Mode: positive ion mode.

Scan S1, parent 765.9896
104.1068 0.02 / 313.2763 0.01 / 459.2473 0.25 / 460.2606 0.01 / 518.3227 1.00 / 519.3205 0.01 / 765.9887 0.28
Unknown. Retention 1.6 min.

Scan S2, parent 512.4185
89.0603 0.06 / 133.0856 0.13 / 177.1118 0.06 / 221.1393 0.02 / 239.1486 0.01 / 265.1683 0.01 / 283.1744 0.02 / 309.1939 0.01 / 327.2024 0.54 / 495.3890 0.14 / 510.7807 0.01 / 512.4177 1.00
Main product ions: 495.3890 C26H55O8+, 327.2024 C14H31O8+, 133.0856 C6H13O3+. Likely formula C26H54O8 ([M+NH4]+, ion C26H58NO8+). Retention 1.6 min.
Possible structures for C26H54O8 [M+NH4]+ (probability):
- Dodecylheptaglycol, CCCCCCCCCCCCOCCOCCOCCOCCOCCOCCOCCO, p=0.18
- CCCCCCCCCCC(C)OCCOCCOCCOCCOCCOCCOCCO (in silico), p=0.07
- CCCCCCCC(CCCC)OCCOCCOCCOCCOCCOCCOCCO, p=0.06
- something else, p=0.69

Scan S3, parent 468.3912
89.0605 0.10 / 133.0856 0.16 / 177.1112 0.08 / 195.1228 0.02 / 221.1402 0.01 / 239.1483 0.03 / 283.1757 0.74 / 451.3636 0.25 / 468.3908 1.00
Fragment formulas: 451.3636 C24H51O7+, 283.1757 C12H27O7+. Likely formula C24H50O7 ([M+NH4]+, ion C24H54NO7+). Class: Organooxygen compounds. Retention 1.6 min.
Possible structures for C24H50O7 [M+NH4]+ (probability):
- Hexaethylene glycol monododecyl ether, CCCCCCCCCCCCOCCOCCOCCOCCOCCOCCO, p=0.45
- CCCCCCCCCCC(C)OCCOCCOCCOCCOCCOCCO (in silico), p=0.04
- CCCCCCCC(CCCC)OCCOCCOCCOCCOCCOCCO, p=0.03
- something else, p=0.48

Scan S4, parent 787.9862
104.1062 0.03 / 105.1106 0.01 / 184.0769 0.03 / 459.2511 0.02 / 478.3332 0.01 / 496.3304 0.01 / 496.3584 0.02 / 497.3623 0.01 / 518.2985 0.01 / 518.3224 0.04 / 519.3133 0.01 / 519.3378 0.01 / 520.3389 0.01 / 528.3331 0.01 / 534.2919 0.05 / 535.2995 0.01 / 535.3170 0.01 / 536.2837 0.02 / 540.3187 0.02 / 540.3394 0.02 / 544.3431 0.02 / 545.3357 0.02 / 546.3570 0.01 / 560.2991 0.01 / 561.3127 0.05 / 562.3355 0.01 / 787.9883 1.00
Not annotated. Retention 1.7 min.

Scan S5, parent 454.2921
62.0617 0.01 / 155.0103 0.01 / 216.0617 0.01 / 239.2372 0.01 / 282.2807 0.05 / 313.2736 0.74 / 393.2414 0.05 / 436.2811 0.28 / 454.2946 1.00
Peaks explained: 436.2811 C21H43NO6P+, 313.2736 C19H37O3+. lysophosphatidylethanolamine; LPE 16:0; C21H44NO7P; [M+H]+. Retention 1.7 min.

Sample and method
Organism or sample type: Mus musculus
This injection: treatment: high-fat diet, diet reversed to control; time: 24 weeks of age; material: plasma; strain: C57BL/6
Data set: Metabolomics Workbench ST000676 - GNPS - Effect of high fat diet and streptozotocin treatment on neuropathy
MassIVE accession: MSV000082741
